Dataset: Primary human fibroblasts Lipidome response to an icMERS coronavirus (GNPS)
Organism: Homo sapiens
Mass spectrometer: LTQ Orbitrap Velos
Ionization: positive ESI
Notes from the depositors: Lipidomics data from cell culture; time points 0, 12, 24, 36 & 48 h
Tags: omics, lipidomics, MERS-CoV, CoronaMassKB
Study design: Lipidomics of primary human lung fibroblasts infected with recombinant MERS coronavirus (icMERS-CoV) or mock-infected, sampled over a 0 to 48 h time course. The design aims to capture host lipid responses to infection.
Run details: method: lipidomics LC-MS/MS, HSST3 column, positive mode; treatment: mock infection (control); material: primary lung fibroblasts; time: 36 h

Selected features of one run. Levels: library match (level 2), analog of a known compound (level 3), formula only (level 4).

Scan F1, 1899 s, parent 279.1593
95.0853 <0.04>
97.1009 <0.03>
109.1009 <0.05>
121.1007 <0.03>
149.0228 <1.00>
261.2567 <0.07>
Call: [M+H]+ of C16H22O4. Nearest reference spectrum Dibutyl phthalate, CCCCOC(=O)c1ccccc1C(=O)OCCCC; the fit is partial, so an isomer is as likely.

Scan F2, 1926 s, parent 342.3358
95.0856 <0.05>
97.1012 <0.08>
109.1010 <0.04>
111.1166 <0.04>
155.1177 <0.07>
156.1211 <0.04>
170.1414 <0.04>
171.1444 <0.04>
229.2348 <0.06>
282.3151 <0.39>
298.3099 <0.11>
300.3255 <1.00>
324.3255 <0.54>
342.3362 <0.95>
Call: C21H44NO2+; most likely C21H43NO2 as [M+H]+. No structure assigned. Estimated probability 0.94.

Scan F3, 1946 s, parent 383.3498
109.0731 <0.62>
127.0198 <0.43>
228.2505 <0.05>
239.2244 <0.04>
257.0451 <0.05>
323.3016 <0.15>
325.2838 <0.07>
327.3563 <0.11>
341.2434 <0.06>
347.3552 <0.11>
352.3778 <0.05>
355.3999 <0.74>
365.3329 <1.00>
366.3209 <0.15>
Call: No annotation.

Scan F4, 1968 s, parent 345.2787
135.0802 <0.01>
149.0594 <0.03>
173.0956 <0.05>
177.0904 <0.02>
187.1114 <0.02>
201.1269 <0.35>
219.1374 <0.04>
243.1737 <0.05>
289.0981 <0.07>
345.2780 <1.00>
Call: Composition C23H37O2+; not identified further. Estimated probability 0.97.

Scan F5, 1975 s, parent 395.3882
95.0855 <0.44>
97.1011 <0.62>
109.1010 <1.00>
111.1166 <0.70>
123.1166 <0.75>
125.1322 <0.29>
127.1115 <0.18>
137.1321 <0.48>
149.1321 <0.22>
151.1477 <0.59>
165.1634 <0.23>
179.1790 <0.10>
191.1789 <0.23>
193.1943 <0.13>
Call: C26H51O2+; most likely C26H50O2 as [M+H]+. No structure assigned. Estimated probability 0.80.

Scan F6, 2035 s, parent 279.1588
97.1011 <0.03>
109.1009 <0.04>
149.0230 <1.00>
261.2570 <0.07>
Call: Level 3: C16H22O4 | [M+H]+ | Dibutyl phthalate or isomer | CCCCOC(=O)c1ccccc1C(=O)OCCCC

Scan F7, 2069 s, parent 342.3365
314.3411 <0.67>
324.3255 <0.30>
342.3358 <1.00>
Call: Peaks explained: 324.3255 C21H42NO+, 314.3411 C20H44NO+. C21H44NO2+; most likely C21H43NO2 as [M+H]+. No structure assigned. Estimated probability 0.89.

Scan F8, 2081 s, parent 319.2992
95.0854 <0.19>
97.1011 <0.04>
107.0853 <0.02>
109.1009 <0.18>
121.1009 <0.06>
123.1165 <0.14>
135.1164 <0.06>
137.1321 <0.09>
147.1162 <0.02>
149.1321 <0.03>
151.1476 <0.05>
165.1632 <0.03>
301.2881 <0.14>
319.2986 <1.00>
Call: Fragment formulas: 301.2881 C22H37+, 123.1165 C9H15+, 109.1009 C8H13+, 95.0854 C7H11+. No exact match. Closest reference: FA 18:2 ([M+H-H2O]+ 263.2369), shifted by +56.0626 (+C4H8). Ion formula C22H39O+. Suggests C4H8 more (longer chain). The formula is firmer than the structure.

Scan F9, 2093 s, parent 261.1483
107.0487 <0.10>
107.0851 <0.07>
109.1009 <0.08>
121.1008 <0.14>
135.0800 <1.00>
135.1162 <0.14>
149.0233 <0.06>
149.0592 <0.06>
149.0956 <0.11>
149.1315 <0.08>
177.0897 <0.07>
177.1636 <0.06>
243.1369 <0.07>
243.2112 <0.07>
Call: Fragment formulas: 135.1162 C10H15+, 135.0800 C9H11O+. Composition C16H21O3+; not identified further. Estimated probability 0.99.

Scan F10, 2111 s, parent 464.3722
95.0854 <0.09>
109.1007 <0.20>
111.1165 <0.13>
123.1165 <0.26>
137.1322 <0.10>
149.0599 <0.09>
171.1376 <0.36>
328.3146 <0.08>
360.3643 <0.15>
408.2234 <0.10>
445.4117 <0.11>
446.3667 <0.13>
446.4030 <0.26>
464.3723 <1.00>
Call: Composition C28H50NO4+; not identified further. Estimated probability 0.92.

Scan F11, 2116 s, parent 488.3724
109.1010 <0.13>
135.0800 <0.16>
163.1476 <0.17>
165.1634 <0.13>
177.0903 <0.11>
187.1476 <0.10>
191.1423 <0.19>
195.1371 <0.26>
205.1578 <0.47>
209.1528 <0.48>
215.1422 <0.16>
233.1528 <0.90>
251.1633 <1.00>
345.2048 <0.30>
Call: Composition C30H50NO4+; not identified further. Estimated probability 0.99.

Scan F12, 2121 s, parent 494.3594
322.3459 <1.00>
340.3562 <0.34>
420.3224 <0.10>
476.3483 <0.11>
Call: Fragment formulas: 340.3562 C22H46NO+, 322.3459 C22H44N+. Lipid LPE O-20:1 (C25H52NO6P, [M+H]+); chains and positions are not fixed. Estimated probability 0.91.

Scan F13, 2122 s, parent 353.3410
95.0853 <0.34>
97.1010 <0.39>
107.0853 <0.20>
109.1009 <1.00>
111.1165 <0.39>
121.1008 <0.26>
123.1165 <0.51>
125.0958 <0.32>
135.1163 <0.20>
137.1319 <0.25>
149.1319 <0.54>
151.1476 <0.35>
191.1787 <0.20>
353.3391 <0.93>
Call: C23H45O2+; most likely C23H44O2 as [M+H]+. No structure assigned. Estimated probability 0.91.

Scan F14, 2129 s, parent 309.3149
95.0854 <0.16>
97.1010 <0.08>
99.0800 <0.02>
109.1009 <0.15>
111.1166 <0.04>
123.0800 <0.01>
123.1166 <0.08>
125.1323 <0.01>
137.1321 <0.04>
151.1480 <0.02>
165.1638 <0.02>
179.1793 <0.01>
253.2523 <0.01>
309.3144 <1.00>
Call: Fragments: 123.1166 C9H15+, 109.1009 C8H13+, 97.1010 C7H13+, 95.0854 C7H11+. Composition C21H41O+; not identified further. Estimated probability 1.00.

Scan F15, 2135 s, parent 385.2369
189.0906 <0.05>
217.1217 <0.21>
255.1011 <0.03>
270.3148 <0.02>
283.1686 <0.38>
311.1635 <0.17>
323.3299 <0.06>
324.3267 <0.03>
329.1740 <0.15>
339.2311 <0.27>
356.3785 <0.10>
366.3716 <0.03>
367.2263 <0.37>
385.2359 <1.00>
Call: Composition C24H33O4+; not identified further. Estimated probability 1.00.

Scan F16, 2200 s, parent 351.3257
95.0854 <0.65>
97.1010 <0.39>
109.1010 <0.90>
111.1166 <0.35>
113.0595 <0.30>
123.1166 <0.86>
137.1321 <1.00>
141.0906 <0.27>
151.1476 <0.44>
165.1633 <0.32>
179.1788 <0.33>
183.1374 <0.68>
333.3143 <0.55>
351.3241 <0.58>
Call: Composition C23H43O2+; not identified further. Estimated probability 0.98.

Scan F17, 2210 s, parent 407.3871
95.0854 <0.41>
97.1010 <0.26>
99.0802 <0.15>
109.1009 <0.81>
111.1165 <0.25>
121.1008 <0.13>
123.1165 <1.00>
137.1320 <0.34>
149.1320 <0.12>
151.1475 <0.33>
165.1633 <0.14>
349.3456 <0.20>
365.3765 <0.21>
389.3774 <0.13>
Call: C27H51O2+; most likely C27H50O2 as [M+H]+. No structure assigned. Estimated probability 0.91.

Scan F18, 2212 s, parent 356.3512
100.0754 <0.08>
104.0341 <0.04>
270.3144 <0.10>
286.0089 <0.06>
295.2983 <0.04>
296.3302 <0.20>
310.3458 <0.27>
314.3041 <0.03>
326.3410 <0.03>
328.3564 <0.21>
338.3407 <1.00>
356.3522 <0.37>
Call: Tentative composition C22H46NO2+. Estimated probability 0.80.

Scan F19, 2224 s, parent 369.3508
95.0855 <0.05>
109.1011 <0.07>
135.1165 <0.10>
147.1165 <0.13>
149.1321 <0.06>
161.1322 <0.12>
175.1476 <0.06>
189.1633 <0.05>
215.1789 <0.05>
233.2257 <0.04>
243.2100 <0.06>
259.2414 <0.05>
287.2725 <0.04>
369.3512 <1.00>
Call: Composition C27H45+; not identified further. Likely class: Steroids and steroid derivatives. Estimated probability 1.00.

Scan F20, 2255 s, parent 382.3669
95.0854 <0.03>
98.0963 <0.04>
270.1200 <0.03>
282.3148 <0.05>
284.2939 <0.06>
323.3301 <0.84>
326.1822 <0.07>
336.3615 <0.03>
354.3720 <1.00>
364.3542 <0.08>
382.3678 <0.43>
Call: C24H48NO2+; most likely C24H47NO2 as [M+H]+. No structure assigned. Estimated probability 0.75.

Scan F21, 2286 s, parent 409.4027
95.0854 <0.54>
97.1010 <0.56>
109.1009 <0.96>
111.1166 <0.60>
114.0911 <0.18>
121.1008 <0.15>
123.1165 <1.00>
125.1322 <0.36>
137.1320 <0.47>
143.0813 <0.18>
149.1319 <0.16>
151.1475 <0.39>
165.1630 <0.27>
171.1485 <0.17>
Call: C27H53O2+; most likely C27H52O2 as [M+H]+. No structure assigned. Estimated probability 0.93.

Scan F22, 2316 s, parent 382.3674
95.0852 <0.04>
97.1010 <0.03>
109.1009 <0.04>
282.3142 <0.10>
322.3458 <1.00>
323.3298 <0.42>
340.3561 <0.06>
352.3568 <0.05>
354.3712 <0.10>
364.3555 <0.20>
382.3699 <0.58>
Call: C24H48NO2+; most likely C24H47NO2 as [M+H]+. No structure assigned. Estimated probability 0.94.

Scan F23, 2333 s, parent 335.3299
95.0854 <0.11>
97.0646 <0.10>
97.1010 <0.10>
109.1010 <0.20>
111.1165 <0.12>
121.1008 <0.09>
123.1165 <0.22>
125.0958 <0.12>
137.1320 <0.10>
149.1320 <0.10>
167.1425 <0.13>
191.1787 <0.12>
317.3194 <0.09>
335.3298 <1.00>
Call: Fragments: 167.1425 C11H19O+, 125.0958 C8H13O+, 123.1165 C9H15+, 109.1010 C8H13+. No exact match. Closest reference: Lactobacillic acid, CCCCCCC1CC1CCCCCCCCCC(=O)O ([M+H-H2O]+ 279.2682), shifted by +56.0626 (+C4H8). Ion formula C23H43O+. The link is tentative.

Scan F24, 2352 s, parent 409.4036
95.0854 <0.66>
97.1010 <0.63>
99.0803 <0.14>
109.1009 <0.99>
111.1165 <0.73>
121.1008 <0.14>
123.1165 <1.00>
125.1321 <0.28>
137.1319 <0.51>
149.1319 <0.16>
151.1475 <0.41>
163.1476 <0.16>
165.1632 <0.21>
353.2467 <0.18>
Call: C27H53O2+; most likely C27H52O2 as [M+H]+. No structure assigned. Estimated probability 0.94.

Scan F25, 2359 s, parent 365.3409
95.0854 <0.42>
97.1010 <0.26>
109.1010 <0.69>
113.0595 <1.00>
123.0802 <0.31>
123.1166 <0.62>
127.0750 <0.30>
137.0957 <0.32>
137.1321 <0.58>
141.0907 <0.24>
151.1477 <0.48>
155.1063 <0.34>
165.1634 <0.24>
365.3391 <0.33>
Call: Fragment formulas: 137.1321 C10H17+, 123.1166 C9H15+, 113.0595 C6H9O2+, 109.1010 C8H13+. Composition C24H45O2+; not identified further. Estimated probability 0.96.

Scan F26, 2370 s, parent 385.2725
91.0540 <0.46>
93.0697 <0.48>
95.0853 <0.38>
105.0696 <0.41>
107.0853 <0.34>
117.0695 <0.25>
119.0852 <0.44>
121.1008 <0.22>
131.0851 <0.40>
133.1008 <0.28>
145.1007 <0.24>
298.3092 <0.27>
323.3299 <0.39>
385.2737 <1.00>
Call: Composition C25H37O3+; not identified further. Estimated probability 1.00.

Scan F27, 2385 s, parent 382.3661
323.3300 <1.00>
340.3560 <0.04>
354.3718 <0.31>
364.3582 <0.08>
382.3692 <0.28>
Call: C24H48NO2+; most likely C24H47NO2 as [M+H]+. No structure assigned. Estimated probability 0.94.

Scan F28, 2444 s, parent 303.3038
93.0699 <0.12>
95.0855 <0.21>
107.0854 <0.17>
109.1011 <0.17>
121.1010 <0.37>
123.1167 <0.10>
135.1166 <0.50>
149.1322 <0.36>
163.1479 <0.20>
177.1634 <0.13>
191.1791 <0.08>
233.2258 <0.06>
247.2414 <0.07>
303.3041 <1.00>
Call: Composition C22H39+; not identified further. Estimated probability 1.00.
Ranked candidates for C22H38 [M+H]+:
  CCC=CCC=CCC=CCC=CCCCCCCCCC (in silico): 0.11
  none of these: 0.89

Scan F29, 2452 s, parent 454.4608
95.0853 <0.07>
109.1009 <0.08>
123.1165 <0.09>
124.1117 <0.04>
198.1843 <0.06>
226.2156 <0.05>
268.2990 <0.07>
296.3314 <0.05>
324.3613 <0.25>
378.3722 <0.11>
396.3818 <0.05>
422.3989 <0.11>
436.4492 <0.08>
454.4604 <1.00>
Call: Fragment formulas: 436.4492 C29H58NO+, 324.3613 C22H46N+, 268.2990 C18H38N+, 123.1165 C9H15+, 109.1009 C8H13+, 95.0853 C7H11+. Composition C29H60NO2+; not identified further. Estimated probability 0.98.

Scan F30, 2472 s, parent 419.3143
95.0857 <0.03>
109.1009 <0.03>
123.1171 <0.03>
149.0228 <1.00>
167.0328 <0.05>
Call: C26H43O4+; most likely C26H42O4 as [M+H]+. No structure assigned. Estimated probability 0.96.
Ranked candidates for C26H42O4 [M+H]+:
  Diisononyl phthalate, CC(C)CCCCCCOC(=O)c1ccccc1C(=O)OCCCCCCC(C)C: 0.30
  Octyl decyl phthalate, CCCCCCCCCCOC(=O)c1ccccc1C(=O)OCCCCCCCC: 0.03
  Dinonyl phthalate, CCCCCCCCCOC(=O)c1ccccc1C(=O)OCCCCCCCCC: 0.03
  none of these: 0.64

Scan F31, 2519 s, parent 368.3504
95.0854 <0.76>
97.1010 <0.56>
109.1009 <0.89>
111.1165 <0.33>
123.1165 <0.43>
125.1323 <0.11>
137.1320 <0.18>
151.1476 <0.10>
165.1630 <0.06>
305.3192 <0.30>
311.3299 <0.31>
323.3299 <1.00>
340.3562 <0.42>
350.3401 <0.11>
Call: Fragment formulas: 323.3299 C22H43O+, 109.1009 C8H13+, 97.1010 C7H13+, 95.0854 C7H11+. Tentative composition C23H46NO2+. Estimated probability 0.59.

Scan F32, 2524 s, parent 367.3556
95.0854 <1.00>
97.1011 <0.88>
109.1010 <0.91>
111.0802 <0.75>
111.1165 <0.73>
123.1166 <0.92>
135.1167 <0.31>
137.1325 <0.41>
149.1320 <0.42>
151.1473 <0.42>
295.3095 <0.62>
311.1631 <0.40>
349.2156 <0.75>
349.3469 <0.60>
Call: Composition C24H47O2+; not identified further. Estimated probability 0.99.

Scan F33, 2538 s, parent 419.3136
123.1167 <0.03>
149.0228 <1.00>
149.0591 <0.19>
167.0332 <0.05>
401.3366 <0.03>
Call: Assigned ions: 167.0332 C8H7O4+, 149.0591 C9H9O2+, 149.0228 C8H5O3+. C26H43O4+; most likely C26H42O4 as [M+H]+. No structure assigned. Likely class: Benzene and substituted derivatives. Estimated probability 0.93.
Ranked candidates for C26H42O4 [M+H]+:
  Diisononyl phthalate, CC(C)CCCCCCOC(=O)c1ccccc1C(=O)OCCCCCCC(C)C: 0.30
  Octyl decyl phthalate, CCCCCCCCCCOC(=O)c1ccccc1C(=O)OCCCCCCCC: 0.03
  Dinonyl phthalate, CCCCCCCCCOC(=O)c1ccccc1C(=O)OCCCCCCCCC: 0.03
  none of these: 0.64
